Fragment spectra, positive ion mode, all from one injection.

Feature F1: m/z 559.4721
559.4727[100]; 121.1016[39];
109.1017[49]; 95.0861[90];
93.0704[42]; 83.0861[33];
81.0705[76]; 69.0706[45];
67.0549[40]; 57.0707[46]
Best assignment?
Best ion formula, uncertain: C36H63O4+. Confidence 0.82. RT 13.9 min.
Peak assignments: m/z 559.4727 precursor; m/z 121.1016 C9H13+; m/z 109.1017 C8H13+; m/z 95.0861 C7H11+; m/z 93.0704 C7H9+; m/z 83.0861 C6H11+; m/z 81.0705 C6H9+; m/z 69.0706 C5H9+; m/z 67.0549 C5H7+; m/z 57.0707 C4H9+

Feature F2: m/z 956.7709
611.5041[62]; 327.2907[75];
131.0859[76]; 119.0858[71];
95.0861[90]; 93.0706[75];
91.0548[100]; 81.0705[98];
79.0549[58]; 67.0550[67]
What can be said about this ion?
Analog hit: TG 58:12 | [M+NH4]+ | delta +16.0313 | +CH4. Likely C62H98O6, observed as [M+NH4]+. The scaffold is a hypothesis. RT 13.9 min.
Peak assignments: m/z 611.5041 C40H67O4+; m/z 327.2907 C20H39O3+; m/z 131.0859 C10H11+; m/z 119.0858 C9H11+; m/z 95.0861 C7H11+; m/z 93.0706 C7H9+; m/z 91.0548 C7H7+; m/z 81.0705 C6H9+; m/z 79.0549 C6H7+; m/z 67.0550 C5H7+

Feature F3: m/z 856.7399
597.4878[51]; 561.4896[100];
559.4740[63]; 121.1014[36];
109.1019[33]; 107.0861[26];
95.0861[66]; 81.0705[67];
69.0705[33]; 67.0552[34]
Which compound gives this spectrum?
Level 3: TG 51:5 | C54H94O6 | [M+NH4]+. RT 14.0 min.
Peak assignments: m/z 561.4896 C36H65O4+; m/z 559.4740 C36H63O4+; m/z 121.1014 C9H13+; m/z 109.1019 C8H13+; m/z 107.0861 C8H11+; m/z 95.0861 C7H11+; m/z 81.0705 C6H9+; m/z 69.0705 C5H9+; m/z 67.0552 C5H7+

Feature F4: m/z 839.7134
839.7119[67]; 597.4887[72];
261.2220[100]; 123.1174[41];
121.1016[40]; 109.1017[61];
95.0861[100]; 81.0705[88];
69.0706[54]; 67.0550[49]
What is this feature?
Likely formula C54H94O6 ([M+H]+, ion C54H95O6+). Class: Glycerolipids. Confidence 0.97. RT 14.0 min.
Peak assignments: m/z 839.7119 precursor; m/z 597.4887 C39H65O4+; m/z 261.2220 C18H29O+; m/z 123.1174 C9H15+; m/z 121.1016 C9H13+; m/z 109.1017 C8H13+; m/z 95.0861 C7H11+; m/z 81.0705 C6H9+; m/z 69.0706 C5H9+; m/z 67.0550 C5H7+

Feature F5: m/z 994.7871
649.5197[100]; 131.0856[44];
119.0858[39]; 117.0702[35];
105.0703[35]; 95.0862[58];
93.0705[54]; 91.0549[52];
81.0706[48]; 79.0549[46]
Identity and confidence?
Best ion formula, uncertain: C65H104NO6+. RT 14.0 min.
Peak assignments: m/z 649.5197 C43H69O4+; m/z 131.0856 C10H11+; m/z 119.0858 C9H11+; m/z 117.0702 C9H9+; m/z 105.0703 C8H9+; m/z 95.0862 C7H11+; m/z 93.0705 C7H9+; m/z 91.0549 C7H7+; m/z 81.0706 C6H9+; m/z 79.0549 C6H7+

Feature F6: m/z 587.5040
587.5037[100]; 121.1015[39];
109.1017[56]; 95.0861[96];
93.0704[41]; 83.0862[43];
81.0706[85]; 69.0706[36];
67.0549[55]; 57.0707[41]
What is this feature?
Ion formula C38H67O4+; adduct and structure open. Class: Glycerolipids. Confidence 0.97. RT 14.0 min.
Peak assignments: m/z 587.5037 precursor; m/z 121.1015 C9H13+; m/z 109.1017 C8H13+; m/z 95.0861 C7H11+; m/z 93.0704 C7H9+; m/z 83.0862 C6H11+; m/z 81.0706 C6H9+; m/z 69.0706 C5H9+; m/z 67.0549 C5H7+; m/z 57.0707 C4H9+

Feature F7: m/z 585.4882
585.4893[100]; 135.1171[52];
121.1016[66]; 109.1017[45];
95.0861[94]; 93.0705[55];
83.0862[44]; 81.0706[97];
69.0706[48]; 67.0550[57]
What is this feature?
Ion formula C38H65O4+; adduct and structure open. Class: Glycerolipids. Confidence 0.98. RT 14.0 min.
Peak assignments: m/z 585.4893 precursor; m/z 135.1171 C10H15+; m/z 121.1016 C9H13+; m/z 109.1017 C8H13+; m/z 95.0861 C7H11+; m/z 93.0705 C7H9+; m/z 83.0862 C6H11+; m/z 81.0706 C6H9+; m/z 69.0706 C5H9+; m/z 67.0550 C5H7+

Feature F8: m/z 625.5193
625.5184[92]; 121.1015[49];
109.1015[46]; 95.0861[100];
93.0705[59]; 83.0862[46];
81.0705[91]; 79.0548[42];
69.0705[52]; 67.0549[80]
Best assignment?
Ion formula C41H69O4+; adduct and structure open. Class: Glycerolipids. Confidence 0.99. RT 14.0 min.
Peak assignments: m/z 625.5184 precursor; m/z 121.1015 C9H13+; m/z 109.1015 C8H13+; m/z 95.0861 C7H11+; m/z 93.0705 C7H9+; m/z 83.0862 C6H11+; m/z 81.0705 C6H9+; m/z 79.0548 C6H7+; m/z 69.0705 C5H9+; m/z 67.0549 C5H7+

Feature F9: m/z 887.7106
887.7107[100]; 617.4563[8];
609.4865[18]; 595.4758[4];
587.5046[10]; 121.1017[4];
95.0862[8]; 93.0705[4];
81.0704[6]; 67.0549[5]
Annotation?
Best ion formula, uncertain: C56H96NaO6+. RT 14.0 min.
Peak assignments: m/z 887.7107 precursor; m/z 617.4563 C39H62NaO4+; m/z 609.4865 C38H66NaO4+; m/z 595.4758 C39H63O4+; m/z 121.1017 C9H13+; m/z 95.0862 C7H11+; m/z 93.0705 C7H9+; m/z 81.0704 C6H9+; m/z 67.0549 C5H7+

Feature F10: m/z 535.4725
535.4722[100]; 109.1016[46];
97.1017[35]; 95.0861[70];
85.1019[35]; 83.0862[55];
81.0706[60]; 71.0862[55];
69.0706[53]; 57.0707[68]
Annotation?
Ion formula C34H63O4+; adduct and structure open. Class: Glycerolipids. Confidence 1.00. RT 14.0 min.
Peak assignments: m/z 535.4722 precursor; m/z 109.1016 C8H13+; m/z 97.1017 C7H13+; m/z 95.0861 C7H11+; m/z 85.1019 C6H13+; m/z 83.0862 C6H11+; m/z 81.0706 C6H9+; m/z 71.0862 C5H11+; m/z 69.0706 C5H9+; m/z 57.0707 C4H9+

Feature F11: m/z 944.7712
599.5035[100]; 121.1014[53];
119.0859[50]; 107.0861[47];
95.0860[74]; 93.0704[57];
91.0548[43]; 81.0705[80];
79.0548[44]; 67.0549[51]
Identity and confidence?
[M+NH4]+ of TG 58:10, C61H98O6 (rule-based lipid annotation). Only the total of carbons and double bonds is known. RT 14.0 min.
Peak assignments: m/z 121.1014 C9H13+; m/z 119.0859 C9H11+; m/z 107.0861 C8H11+; m/z 95.0860 C7H11+; m/z 93.0704 C7H9+; m/z 91.0548 C7H7+; m/z 81.0705 C6H9+; m/z 79.0548 C6H7+; m/z 67.0549 C5H7+

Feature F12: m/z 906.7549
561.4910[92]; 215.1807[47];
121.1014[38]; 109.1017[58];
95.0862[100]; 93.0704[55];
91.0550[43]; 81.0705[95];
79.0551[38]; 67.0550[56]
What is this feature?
Best ion formula, uncertain: C58H100NO6+. RT 14.1 min.
Peak assignments: m/z 561.4910 C36H65O4+; m/z 215.1807 C16H23+; m/z 121.1014 C9H13+; m/z 109.1017 C8H13+; m/z 95.0862 C7H11+; m/z 93.0704 C7H9+; m/z 91.0550 C7H7+; m/z 81.0705 C6H9+; m/z 79.0551 C6H7+; m/z 67.0550 C5H7+

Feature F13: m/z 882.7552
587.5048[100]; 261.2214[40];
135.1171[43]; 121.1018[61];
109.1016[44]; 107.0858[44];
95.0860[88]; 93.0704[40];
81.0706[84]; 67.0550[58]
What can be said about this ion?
triacylglycerol; TG 53:6; C56H96O6; [M+NH4]+. RT 14.1 min.
Peak assignments: m/z 587.5048 C38H67O4+; m/z 135.1171 C10H15+; m/z 121.1018 C9H13+; m/z 109.1016 C8H13+; m/z 107.0858 C8H11+; m/z 95.0860 C7H11+; m/z 93.0704 C7H9+; m/z 81.0706 C6H9+; m/z 67.0550 C5H7+

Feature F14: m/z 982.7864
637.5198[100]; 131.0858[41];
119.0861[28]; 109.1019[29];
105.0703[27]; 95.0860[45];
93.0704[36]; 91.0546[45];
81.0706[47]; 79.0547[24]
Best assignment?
Likely formula C64H100O6 ([M+NH4]+, ion C64H104NO6+). Class: Glycerolipids. Confidence 0.97. RT 14.1 min.
Peak assignments: m/z 637.5198 C42H69O4+; m/z 131.0858 C10H11+; m/z 119.0861 C9H11+; m/z 109.1019 C8H13+; m/z 105.0703 C8H9+; m/z 95.0860 C7H11+; m/z 93.0704 C7H9+; m/z 91.0546 C7H7+; m/z 81.0706 C6H9+; m/z 79.0547 C6H7+

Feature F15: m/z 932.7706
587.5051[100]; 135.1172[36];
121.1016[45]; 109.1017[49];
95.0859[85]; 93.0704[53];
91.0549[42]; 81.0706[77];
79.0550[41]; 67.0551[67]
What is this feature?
Likely formula C60H98O6 ([M+NH4]+, ion C60H102NO6+). Class: Glycerolipids. Confidence 0.96. RT 14.1 min.
Peak assignments: m/z 587.5051 C38H67O4+; m/z 135.1172 C10H15+; m/z 121.1016 C9H13+; m/z 109.1017 C8H13+; m/z 95.0859 C7H11+; m/z 93.0704 C7H9+; m/z 91.0549 C7H7+; m/z 81.0706 C6H9+; m/z 79.0550 C6H7+; m/z 67.0551 C5H7+

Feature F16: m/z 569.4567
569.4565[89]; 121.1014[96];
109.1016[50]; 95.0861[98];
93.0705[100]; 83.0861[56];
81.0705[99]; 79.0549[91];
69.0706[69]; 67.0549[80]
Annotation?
Ion formula C35H62NaO4+; adduct and structure open. Another ion of the same compound would help confirm this. Confidence 0.96. RT 14.1 min.
Peak assignments: m/z 569.4565 precursor; m/z 121.1014 C9H13+; m/z 109.1016 C8H13+; m/z 95.0861 C7H11+; m/z 93.0705 C7H9+; m/z 83.0861 C6H11+; m/z 81.0705 C6H9+; m/z 79.0549 C6H7+; m/z 69.0706 C5H9+; m/z 67.0549 C5H7+

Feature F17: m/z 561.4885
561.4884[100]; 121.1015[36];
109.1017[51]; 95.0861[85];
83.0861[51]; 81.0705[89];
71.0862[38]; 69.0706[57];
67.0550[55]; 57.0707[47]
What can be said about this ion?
Ion formula C36H65O4+; adduct and structure open. Confidence 1.00. RT 14.1 min.
Peak assignments: m/z 561.4884 precursor; m/z 121.1015 C9H13+; m/z 109.1017 C8H13+; m/z 95.0861 C7H11+; m/z 83.0861 C6H11+; m/z 81.0705 C6H9+; m/z 71.0862 C5H11+; m/z 69.0706 C5H9+; m/z 67.0550 C5H7+; m/z 57.0707 C4H9+

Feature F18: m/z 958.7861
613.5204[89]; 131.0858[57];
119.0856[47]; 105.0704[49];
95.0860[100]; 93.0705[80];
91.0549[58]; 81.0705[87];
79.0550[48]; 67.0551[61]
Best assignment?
Likely formula C62H100O6 ([M+NH4]+, ion C62H104NO6+). Class: Glycerolipids. Confidence 0.97. RT 14.1 min.
Peak assignments: m/z 613.5204 C40H69O4+; m/z 131.0858 C10H11+; m/z 119.0856 C9H11+; m/z 105.0704 C8H9+; m/z 95.0860 C7H11+; m/z 93.0705 C7H9+; m/z 91.0549 C7H7+; m/z 81.0705 C6H9+; m/z 79.0550 C6H7+; m/z 67.0551 C5H7+

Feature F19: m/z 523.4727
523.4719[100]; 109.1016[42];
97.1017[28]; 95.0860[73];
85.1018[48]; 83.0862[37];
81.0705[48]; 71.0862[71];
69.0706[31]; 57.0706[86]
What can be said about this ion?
Ion formula C33H63O4+; adduct and structure open. Class: Glycerolipids. Confidence 1.00. RT 14.1 min.
Peak assignments: m/z 523.4719 precursor; m/z 109.1016 C8H13+; m/z 97.1017 C7H13+; m/z 95.0860 C7H11+; m/z 85.1018 C6H13+; m/z 83.0862 C6H11+; m/z 81.0705 C6H9+; m/z 71.0862 C5H11+; m/z 69.0706 C5H9+; m/z 57.0706 C4H9+

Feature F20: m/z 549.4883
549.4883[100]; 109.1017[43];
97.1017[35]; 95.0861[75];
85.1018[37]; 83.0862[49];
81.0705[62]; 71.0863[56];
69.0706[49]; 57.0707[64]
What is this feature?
Ion formula C35H65O4+; adduct and structure open. Class: Glycerolipids. Confidence 1.00. RT 14.2 min.
Peak assignments: m/z 549.4883 precursor; m/z 109.1017 C8H13+; m/z 97.1017 C7H13+; m/z 95.0861 C7H11+; m/z 85.1018 C6H13+; m/z 83.0862 C6H11+; m/z 81.0705 C6H9+; m/z 71.0863 C5H11+; m/z 69.0706 C5H9+; m/z 57.0707 C4H9+

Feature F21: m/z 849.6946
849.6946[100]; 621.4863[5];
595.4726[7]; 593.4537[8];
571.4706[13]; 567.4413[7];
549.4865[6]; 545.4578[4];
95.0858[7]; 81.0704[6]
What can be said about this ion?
Best ion formula, uncertain: C53H94NaO6+. RT 14.2 min.
Peak assignments: m/z 849.6946 precursor; m/z 621.4863 C39H66NaO4+; m/z 571.4706 C35H64NaO4+; m/z 549.4865 C33H66NaO4+; m/z 95.0858 C7H11+; m/z 81.0704 C6H9+

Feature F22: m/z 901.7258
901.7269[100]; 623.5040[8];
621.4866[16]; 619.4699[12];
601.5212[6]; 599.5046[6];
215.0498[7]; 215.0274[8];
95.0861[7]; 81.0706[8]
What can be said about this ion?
Best ion formula, uncertain: C57H98NaO6+. RT 14.2 min.
Peak assignments: m/z 901.7269 precursor; m/z 621.4866 C39H66NaO4+; m/z 95.0861 C7H11+; m/z 81.0706 C6H9+

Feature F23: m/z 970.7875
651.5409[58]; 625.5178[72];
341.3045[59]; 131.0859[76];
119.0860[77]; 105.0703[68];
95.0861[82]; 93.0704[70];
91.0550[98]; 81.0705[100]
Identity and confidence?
Ion formula C63H104NO6+; adduct and structure open. Class: Glycerolipids. Confidence 1.00. RT 14.2 min.
Peak assignments: m/z 651.5409 C46H69NO+•; m/z 131.0859 C10H11+; m/z 119.0860 C9H11+; m/z 105.0703 C8H9+; m/z 95.0861 C7H11+; m/z 93.0704 C7H9+; m/z 91.0550 C7H7+; m/z 81.0705 C6H9+

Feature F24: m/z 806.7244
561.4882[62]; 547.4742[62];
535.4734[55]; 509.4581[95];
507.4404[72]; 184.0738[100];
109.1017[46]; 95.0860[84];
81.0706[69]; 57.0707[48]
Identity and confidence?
Precursor ion composition C50H96NO6+; no structure assigned. RT 14.2 min.
Peak assignments: m/z 561.4882 C36H65O4+; m/z 547.4742 C35H63O4+; m/z 535.4734 C34H63O4+; m/z 509.4581 C32H61O4+; m/z 184.0738 C9H12O4+•; m/z 109.1017 C8H13+; m/z 95.0860 C7H11+; m/z 81.0706 C6H9+; m/z 57.0707 C4H9+

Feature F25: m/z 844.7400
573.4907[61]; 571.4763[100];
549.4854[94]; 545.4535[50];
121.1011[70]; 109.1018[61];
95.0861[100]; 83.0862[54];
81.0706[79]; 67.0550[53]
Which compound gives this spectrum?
Likely formula C53H94O6 ([M+NH4]+, ion C53H98NO6+). Class: Glycerolipids. Confidence 0.97. RT 14.3 min.
Peak assignments: m/z 573.4907 C37H65O4+; m/z 571.4763 C37H63O4+; m/z 121.1011 C9H13+; m/z 109.1018 C8H13+; m/z 95.0861 C7H11+; m/z 83.0862 C6H11+; m/z 81.0706 C6H9+; m/z 67.0550 C5H7+

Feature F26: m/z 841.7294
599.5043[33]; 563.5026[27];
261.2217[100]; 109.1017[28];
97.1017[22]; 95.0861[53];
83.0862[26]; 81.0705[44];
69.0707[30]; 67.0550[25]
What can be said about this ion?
Best ion formula, uncertain: C54H97O6+. RT 14.3 min.
Peak assignments: m/z 599.5043 C39H67O4+; m/z 261.2217 C18H29O+; m/z 109.1017 C8H13+; m/z 97.1017 C7H13+; m/z 95.0861 C7H11+; m/z 83.0862 C6H11+; m/z 81.0705 C6H9+; m/z 69.0707 C5H9+; m/z 67.0550 C5H7+

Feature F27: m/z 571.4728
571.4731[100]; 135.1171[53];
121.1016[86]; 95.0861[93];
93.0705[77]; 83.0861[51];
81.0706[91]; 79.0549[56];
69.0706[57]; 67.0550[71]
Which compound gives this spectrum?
Ion formula C37H63O4+; adduct and structure open. Class: Glycerolipids. Confidence 0.93. RT 14.3 min.
Peak assignments: m/z 571.4731 precursor; m/z 135.1171 C10H15+; m/z 121.1016 C9H13+; m/z 95.0861 C7H11+; m/z 93.0705 C7H9+; m/z 83.0861 C6H11+; m/z 81.0706 C6H9+; m/z 79.0549 C6H7+; m/z 69.0706 C5H9+; m/z 67.0550 C5H7+

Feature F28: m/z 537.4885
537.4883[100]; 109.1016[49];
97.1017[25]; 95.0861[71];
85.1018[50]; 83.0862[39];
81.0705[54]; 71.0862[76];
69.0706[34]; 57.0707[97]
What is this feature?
Ion formula C34H65O4+; adduct and structure open. Class: Glycerolipids. Confidence 1.00. RT 14.3 min.
Peak assignments: m/z 537.4883 precursor; m/z 109.1016 C8H13+; m/z 97.1017 C7H13+; m/z 95.0861 C7H11+; m/z 85.1018 C6H13+; m/z 83.0862 C6H11+; m/z 81.0705 C6H9+; m/z 71.0862 C5H11+; m/z 69.0706 C5H9+; m/z 57.0707 C4H9+

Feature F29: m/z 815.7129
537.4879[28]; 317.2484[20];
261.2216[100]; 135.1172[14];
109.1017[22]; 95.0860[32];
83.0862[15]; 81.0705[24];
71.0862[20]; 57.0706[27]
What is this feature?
Best ion formula, uncertain: C52H95O6+. RT 14.3 min.
Peak assignments: m/z 317.2484 C21H33O2+; m/z 261.2216 C18H29O+; m/z 135.1172 C10H15+; m/z 109.1017 C8H13+; m/z 95.0860 C7H11+; m/z 83.0862 C6H11+; m/z 81.0705 C6H9+; m/z 71.0862 C5H11+; m/z 57.0706 C4H9+

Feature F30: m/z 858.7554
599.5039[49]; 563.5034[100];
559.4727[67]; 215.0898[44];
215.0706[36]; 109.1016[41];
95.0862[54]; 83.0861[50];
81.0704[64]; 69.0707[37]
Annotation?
[M+NH4]+ of TG 51:4, C54H96O6 (rule-based lipid annotation). RT 14.4 min.
Peak assignments: m/z 599.5039 C39H67O4+; m/z 559.4727 C36H63O4+; m/z 215.0706 C13H11O3+; m/z 109.1016 C8H13+; m/z 95.0862 C7H11+; m/z 83.0861 C6H11+; m/z 81.0704 C6H9+; m/z 69.0707 C5H9+

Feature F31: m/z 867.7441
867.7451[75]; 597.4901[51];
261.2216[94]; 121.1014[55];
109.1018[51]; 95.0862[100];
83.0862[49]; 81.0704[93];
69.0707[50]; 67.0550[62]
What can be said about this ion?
Best ion formula, uncertain: C56H99O6+. RT 14.4 min.
Peak assignments: m/z 867.7451 precursor; m/z 597.4901 C39H65O4+; m/z 261.2216 C18H29O+; m/z 121.1014 C9H13+; m/z 109.1018 C8H13+; m/z 95.0862 C7H11+; m/z 83.0862 C6H11+; m/z 81.0704 C6H9+; m/z 69.0707 C5H9+; m/z 67.0550 C5H7+

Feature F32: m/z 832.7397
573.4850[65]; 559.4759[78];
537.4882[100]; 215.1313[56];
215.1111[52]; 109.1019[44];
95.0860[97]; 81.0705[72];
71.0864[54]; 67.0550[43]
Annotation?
Ion formula C52H98NO6+; adduct and structure open. Class: Glycerolipids. Confidence 0.99. RT 14.4 min.
Peak assignments: m/z 559.4759 C36H63O4+; m/z 537.4882 C34H65O4+; m/z 215.1313 C14H17NO+•; m/z 109.1019 C8H13+; m/z 95.0860 C7H11+; m/z 81.0705 C6H9+; m/z 71.0864 C5H11+; m/z 67.0550 C5H7+

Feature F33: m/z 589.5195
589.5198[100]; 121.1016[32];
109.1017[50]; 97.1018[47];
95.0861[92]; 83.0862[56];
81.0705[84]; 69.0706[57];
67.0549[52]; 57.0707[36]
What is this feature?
Ion formula C38H69O4+; adduct and structure open. Class: Glycerolipids. Confidence 0.99. RT 14.4 min.
Peak assignments: m/z 589.5198 precursor; m/z 121.1016 C9H13+; m/z 109.1017 C8H13+; m/z 97.1018 C7H13+; m/z 95.0861 C7H11+; m/z 83.0862 C6H11+; m/z 81.0705 C6H9+; m/z 69.0706 C5H9+; m/z 67.0549 C5H7+; m/z 57.0707 C4H9+

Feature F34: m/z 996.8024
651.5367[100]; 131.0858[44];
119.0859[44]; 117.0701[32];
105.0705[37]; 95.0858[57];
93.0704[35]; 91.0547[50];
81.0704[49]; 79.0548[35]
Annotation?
Best ion formula, uncertain: C65H106NO6+. RT 14.4 min.
Peak assignments: m/z 651.5367 C43H71O4+; m/z 131.0858 C10H11+; m/z 119.0859 C9H11+; m/z 117.0701 C9H9+; m/z 105.0705 C8H9+; m/z 95.0858 C7H11+; m/z 93.0704 C7H9+; m/z 91.0547 C7H7+; m/z 81.0704 C6H9+; m/z 79.0548 C6H7+

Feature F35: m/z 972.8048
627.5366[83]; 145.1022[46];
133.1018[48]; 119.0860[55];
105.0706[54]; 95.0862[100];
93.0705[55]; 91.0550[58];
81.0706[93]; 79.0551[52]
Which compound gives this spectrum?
Ion formula C63H106NO6+; adduct and structure open. Class: Glycerolipids. Confidence 1.00. RT 14.4 min.
Peak assignments: m/z 627.5366 C41H71O4+; m/z 145.1022 C11H13+; m/z 133.1018 C10H13+; m/z 119.0860 C9H11+; m/z 105.0706 C8H9+; m/z 95.0862 C7H11+; m/z 93.0705 C7H9+; m/z 91.0550 C7H7+; m/z 81.0706 C6H9+; m/z 79.0551 C6H7+

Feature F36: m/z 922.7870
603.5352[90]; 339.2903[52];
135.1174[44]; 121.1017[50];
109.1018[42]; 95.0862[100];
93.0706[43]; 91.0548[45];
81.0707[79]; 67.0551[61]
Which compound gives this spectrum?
Level 3: TG 56:7 | C59H100O6 | [M+NH4]+. RT 14.5 min.
Peak assignments: m/z 603.5352 C39H71O4+; m/z 339.2903 C21H39O3+; m/z 135.1174 C10H15+; m/z 121.1017 C9H13+; m/z 109.1018 C8H13+; m/z 95.0862 C7H11+; m/z 93.0706 C7H9+; m/z 91.0548 C7H7+; m/z 81.0707 C6H9+; m/z 67.0551 C5H7+

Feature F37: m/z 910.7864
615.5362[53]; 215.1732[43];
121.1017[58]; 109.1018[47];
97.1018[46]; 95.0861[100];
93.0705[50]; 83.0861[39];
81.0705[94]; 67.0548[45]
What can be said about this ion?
Lipid: TG 55:6 (C58H100O6, [M+NH4]+). Sum composition; the individual chains are not resolved. RT 14.5 min.
Peak assignments: m/z 615.5362 C40H71O4+; m/z 121.1017 C9H13+; m/z 109.1018 C8H13+; m/z 97.1018 C7H13+; m/z 95.0861 C7H11+; m/z 93.0705 C7H9+; m/z 83.0861 C6H11+; m/z 81.0705 C6H9+; m/z 67.0548 C5H7+

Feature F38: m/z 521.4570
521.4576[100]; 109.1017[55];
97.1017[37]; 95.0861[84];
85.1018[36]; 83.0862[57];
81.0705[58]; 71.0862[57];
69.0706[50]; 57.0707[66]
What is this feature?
Likely formula C33H62O5 ([M+H-H2O]+, ion C33H61O4+). Class: Glycerolipids. Confidence 0.93. RT 14.5 min.
Peak assignments: m/z 521.4576 precursor; m/z 109.1017 C8H13+; m/z 97.1017 C7H13+; m/z 95.0861 C7H11+; m/z 85.1018 C6H13+; m/z 83.0862 C6H11+; m/z 81.0705 C6H9+; m/z 71.0862 C5H11+; m/z 69.0706 C5H9+; m/z 57.0707 C4H9+

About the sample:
Source: Danio rerio
Mass spectrometer: Thermo Q Exactive HF-X Orbitrap
Sample metadata: time: 4 weeks; method: reversed phase C18, positive/negative switching, lipidomics; material: muscle; genotype: tango2 mutant; chromatography: Reversed phase; ACQUITY UPLC BEH C18 (100 x 2.1mm,1.7um)
Dataset: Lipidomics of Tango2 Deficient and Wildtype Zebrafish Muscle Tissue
